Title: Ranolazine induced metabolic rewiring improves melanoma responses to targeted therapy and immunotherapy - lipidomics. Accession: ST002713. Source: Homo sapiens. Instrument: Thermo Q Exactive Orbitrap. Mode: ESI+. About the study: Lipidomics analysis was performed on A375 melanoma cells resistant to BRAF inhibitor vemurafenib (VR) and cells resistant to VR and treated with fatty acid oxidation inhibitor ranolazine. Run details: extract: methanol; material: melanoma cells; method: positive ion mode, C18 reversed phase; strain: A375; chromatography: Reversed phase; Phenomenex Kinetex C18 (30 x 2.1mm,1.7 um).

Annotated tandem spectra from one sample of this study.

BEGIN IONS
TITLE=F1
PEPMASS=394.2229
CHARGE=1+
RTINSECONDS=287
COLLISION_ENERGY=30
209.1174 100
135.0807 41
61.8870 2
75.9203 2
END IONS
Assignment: Best structure, with high confidence: Bisphenol A bis(2,3-dihydroxypropyl) ether, CC(C)(c1ccc(OCC(O)CO)cc1)c1ccc(OCC(O)CO)cc1 (C21H28O6, [M+NH4]+). (p = 1.00).
Possible structures for C21H28O6 [M+NH4]+ (probability): Bisphenol A bis(2,3-dihydroxypropyl) ether, CC(C)(c1ccc(OCC(O)CO)cc1)c1ccc(OCC(O)CO)cc1: 1.00; something else: 0.00
Peak formulas, by exact mass: m/z 135.0807 C9H11O+; m/z 209.1174 C12H17O3+ (piece *C(C)(C)c1ccc(OCC(O)CO)cc1)

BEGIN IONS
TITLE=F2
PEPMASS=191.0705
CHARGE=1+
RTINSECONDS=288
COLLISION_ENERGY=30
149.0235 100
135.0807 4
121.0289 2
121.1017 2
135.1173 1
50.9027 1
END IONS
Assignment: The ion is C11H11O3+. (p = 0.99).
Possible structures for C11H12O4 [M+H-H2O]+ (probability): 2-propoxycarbonylbenzoic acid, CCCOC(=O)c1ccccc1C(=O)O: 0.40; something else: 0.60
Peak formulas, by exact mass: m/z 135.0807 C9H11O+ loss of C2O2; m/z 149.0235 C8H5O3+ loss of C3H6

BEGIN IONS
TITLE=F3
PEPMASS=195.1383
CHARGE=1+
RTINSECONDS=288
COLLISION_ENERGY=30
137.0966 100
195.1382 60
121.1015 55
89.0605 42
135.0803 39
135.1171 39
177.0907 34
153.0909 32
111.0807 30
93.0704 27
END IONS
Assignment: Ion C12H19O2+, likely [M+H]+ of C12H18O2; structure open. (p = 0.92).
Peak formulas, by exact mass: m/z 93.0704 C7H9+; m/z 111.0807 C7H11O+ loss of C5H8O; m/z 121.1015 C9H13+ loss of C3H6O2; m/z 135.0803 C9H11O+ loss of C3H8O; m/z 135.1171 C10H15+ loss of C2H4O2; m/z 137.0966 C9H13O+ loss of C3H6O; m/z 153.0909 C9H13O2+ loss of C3H6; m/z 195.1382 precursor

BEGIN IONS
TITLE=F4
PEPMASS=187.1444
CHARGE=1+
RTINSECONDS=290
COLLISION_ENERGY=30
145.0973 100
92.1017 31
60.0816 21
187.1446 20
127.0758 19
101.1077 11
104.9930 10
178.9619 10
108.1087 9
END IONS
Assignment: The ion is C9H19N2O2+. Another ion of the same compound would help confirm this. (p = 0.94).
Peak formulas, by exact mass: m/z 60.0816 C3H10N+; m/z 101.1077 C5H13N2+ loss of C4H6O2; m/z 127.0758 C7H11O2+ loss of C2H8N2; m/z 145.0973 C6H13N2O2+ loss of C3H6; m/z 187.1446 precursor

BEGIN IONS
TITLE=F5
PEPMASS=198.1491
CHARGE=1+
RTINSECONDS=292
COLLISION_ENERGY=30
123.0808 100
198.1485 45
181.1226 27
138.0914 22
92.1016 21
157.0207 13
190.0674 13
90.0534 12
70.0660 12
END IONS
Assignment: The ion is C11H20NO2+. (p = 0.99).
Peak formulas, by exact mass: m/z 70.0660 C4H8N+; m/z 123.0808 C8H11O+ loss of C3H9NO; m/z 138.0914 C8H12NO+ loss of C3H8O; m/z 181.1226 C11H17O2+ loss of NH3; m/z 198.1485 precursor

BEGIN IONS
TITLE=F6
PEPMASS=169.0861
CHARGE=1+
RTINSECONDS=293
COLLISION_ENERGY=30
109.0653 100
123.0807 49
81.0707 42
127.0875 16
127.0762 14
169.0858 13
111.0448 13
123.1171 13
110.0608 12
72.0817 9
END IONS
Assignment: Ion C9H13O3+, likely [M+H]+ of C9H12O3; structure open. (p = 0.93).
Possible structures for C9H12O3 [M+H]+ (probability): 3-methyl-2-(3-oxobutyl)-2H-furan-5-one, CC(=O)CCC1OC(=O)C=C1C: 0.22; 3,5-dimethyl-5-(2-oxopropyl)furan-2-one, CC(=O)CC1(C)C=C(C)C(=O)O1: 0.10; CC(=O)CCC1=C(C)COC1=O (in silico): 0.05; something else: 0.63
Peak formulas, by exact mass: m/z 81.0707 C6H9+ loss of C3H4O3; m/z 109.0653 C7H9O+ loss of C2H4O2; m/z 111.0448 C6H7O2+ loss of C3H6O; m/z 123.0807 C8H11O+ loss of CH2O2; m/z 127.0762 C7H11O2+ loss of C2H2O; m/z 169.0858 precursor

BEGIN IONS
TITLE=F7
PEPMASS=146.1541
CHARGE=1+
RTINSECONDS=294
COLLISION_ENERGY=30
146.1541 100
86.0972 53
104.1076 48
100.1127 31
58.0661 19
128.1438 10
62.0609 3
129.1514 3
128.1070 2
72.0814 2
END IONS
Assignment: The ion is C8H20NO+. (p = 1.00).
Peak formulas, by exact mass: m/z 58.0661 C3H8N+ loss of C5H12O; m/z 62.0609 C2H8NO+ loss of C6H12; m/z 72.0814 C4H10N+ loss of C4H10O; m/z 86.0972 C5H12N+ loss of C3H8O; m/z 100.1127 C6H14N+ loss of C2H6O; m/z 104.1076 C5H14NO+ loss of C3H6; m/z 128.1438 C8H18N+ loss of H2O; m/z 146.1541 precursor

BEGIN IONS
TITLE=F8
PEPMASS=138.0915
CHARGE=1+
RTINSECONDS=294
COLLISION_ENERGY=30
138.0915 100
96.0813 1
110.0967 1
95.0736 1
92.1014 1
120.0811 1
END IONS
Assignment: The ion is C8H12NO+. (p = 0.99).
Peak formulas, by exact mass: m/z 96.0813 C6H10N+ loss of C2H2O; m/z 110.0967 C7H12N+ loss of CO; m/z 120.0811 C8H10N+ loss of H2O; m/z 138.0915 precursor

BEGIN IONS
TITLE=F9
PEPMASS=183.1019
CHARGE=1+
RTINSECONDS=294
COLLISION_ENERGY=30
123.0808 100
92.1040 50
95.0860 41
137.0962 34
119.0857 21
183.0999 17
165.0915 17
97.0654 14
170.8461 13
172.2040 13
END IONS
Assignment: The ion is C10H15O3+. (p = 0.98).
Possible structures for C10H14O3 [M+H]+ (probability): 3-oxaspiro[5.5]undecane-2,4-dione, O=C1CC2(CCCCC2)CC(=O)O1: 0.26; something else: 0.74
Peak formulas, by exact mass: m/z 95.0860 C7H11+ loss of C3H4O3; m/z 97.0654 C6H9O+ loss of C4H6O2; m/z 119.0857 C9H11+ loss of CH2O2 + H2O; m/z 123.0808 C8H11O+ loss of C2H4O2; m/z 137.0962 C9H13O+ loss of CH2O2; m/z 165.0915 C10H13O2+ loss of H2O

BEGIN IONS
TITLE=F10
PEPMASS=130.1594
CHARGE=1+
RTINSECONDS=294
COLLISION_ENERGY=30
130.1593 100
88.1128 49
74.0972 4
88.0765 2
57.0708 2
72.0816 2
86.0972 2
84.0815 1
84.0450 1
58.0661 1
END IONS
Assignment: The ion is C8H20N+. (p = 1.00).
Peak formulas, by exact mass: m/z 74.0972 C4H12N+ loss of C4H8; m/z 88.1128 C5H14N+ loss of C3H6; m/z 130.1593 precursor

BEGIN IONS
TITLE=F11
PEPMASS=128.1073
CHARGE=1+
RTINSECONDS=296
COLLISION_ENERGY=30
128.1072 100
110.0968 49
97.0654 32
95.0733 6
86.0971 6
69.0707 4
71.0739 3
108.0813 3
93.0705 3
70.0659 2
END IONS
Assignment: Ion C7H14NO+, likely [M+H]+ of C7H13NO; structure open. (p = 0.91).
Possible structures for C7H13NO [M+H]+ (probability): 5-methyliminohexan-2-one, CN=C(C)CCC(C)=O: 0.21; something else: 0.79
Peak formulas, by exact mass: m/z 69.0707 C5H9+ loss of C2H5NO; m/z 70.0659 C4H8N+ loss of C3H6O; m/z 86.0971 C5H12N+ loss of C2H2O; m/z 93.0705 C7H9+ loss of H2O + NH3; m/z 97.0654 C6H9O+ loss of CH5N; m/z 110.0968 C7H12N+ loss of H2O; m/z 128.1072 precursor

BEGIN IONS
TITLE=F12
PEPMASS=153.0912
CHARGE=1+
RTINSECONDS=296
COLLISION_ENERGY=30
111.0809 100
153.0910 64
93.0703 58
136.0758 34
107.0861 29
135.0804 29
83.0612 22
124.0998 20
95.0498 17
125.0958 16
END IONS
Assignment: The ion is C9H13O2+. (p = 0.99).
Peak formulas, by exact mass: m/z 93.0703 C7H9+ loss of C2H4O2; m/z 95.0498 C6H7O+ loss of C3H6O; m/z 107.0861 C8H11+ loss of CH2O2; m/z 111.0809 C7H11O+ loss of C2H2O; m/z 135.0804 C9H11O+ loss of H2O; m/z 153.0910 precursor

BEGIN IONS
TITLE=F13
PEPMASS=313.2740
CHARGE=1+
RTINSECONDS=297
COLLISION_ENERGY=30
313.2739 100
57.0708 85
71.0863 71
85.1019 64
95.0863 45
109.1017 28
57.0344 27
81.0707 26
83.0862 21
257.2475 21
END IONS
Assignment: The ion is C19H37O3+. (p = 1.00).
Peak formulas, by exact mass: m/z 57.0344 C3H5O+; m/z 57.0708 C4H9+; m/z 71.0863 C5H11+; m/z 81.0707 C6H9+; m/z 83.0862 C6H11+; m/z 85.1019 C6H13+; m/z 95.0863 C7H11+; m/z 109.1017 C8H13+; m/z 313.2739 precursor

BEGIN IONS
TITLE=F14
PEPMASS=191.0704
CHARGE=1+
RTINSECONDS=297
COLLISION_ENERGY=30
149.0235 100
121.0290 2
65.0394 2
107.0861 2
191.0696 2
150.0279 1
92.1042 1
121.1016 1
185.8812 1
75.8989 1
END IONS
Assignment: Best ion formula, uncertain: C11H11O3+. (p = 0.81).
Peak formulas, by exact mass: m/z 149.0235 C8H5O3+ loss of C3H6; m/z 191.0696 precursor

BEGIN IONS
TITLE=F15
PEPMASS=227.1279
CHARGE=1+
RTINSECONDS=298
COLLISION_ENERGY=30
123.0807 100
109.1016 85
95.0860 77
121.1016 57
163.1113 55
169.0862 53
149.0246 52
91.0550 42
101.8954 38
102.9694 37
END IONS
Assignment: The ion is C12H19O4+. (p = 0.93).
Peak formulas, by exact mass: m/z 91.0550 C7H7+; m/z 95.0860 C7H11+; m/z 109.1016 C8H13+; m/z 121.1016 C9H13+; m/z 123.0807 C8H11O+; m/z 169.0862 C9H13O3+ loss of C3H6O

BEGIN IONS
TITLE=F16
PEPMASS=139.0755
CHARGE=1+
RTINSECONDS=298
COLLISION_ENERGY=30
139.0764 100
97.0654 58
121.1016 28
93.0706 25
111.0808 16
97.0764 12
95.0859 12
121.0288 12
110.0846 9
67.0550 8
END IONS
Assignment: The ion is C8H11O2+. (p = 1.00).
Possible structures for C8H10O2 [M+H]+ (probability): 2-Acetyl-3,5-dimethylfuran, CC(=O)c1oc(C)cc1C: 0.05; 3-Acetyl-2,5-dimethylfuran, CC(=O)c1cc(C)oc1C: 0.05; 1-(4,5-dimethylfuran-2-yl)ethanone, CC(=O)c1cc(C)c(C)o1: 0.04; [(E)-hex-2-en-4-ynyl] acetate, CC#CC=CCOC(C)=O: 0.03; something else: 0.83
Peak formulas, by exact mass: m/z 67.0550 C5H7+ loss of C3H4O2; m/z 93.0706 C7H9+ loss of CH2O2; m/z 95.0859 C7H11+ loss of CO2; m/z 97.0654 C6H9O+ loss of C2H2O; m/z 111.0808 C7H11O+ loss of CO; m/z 139.0764 precursor
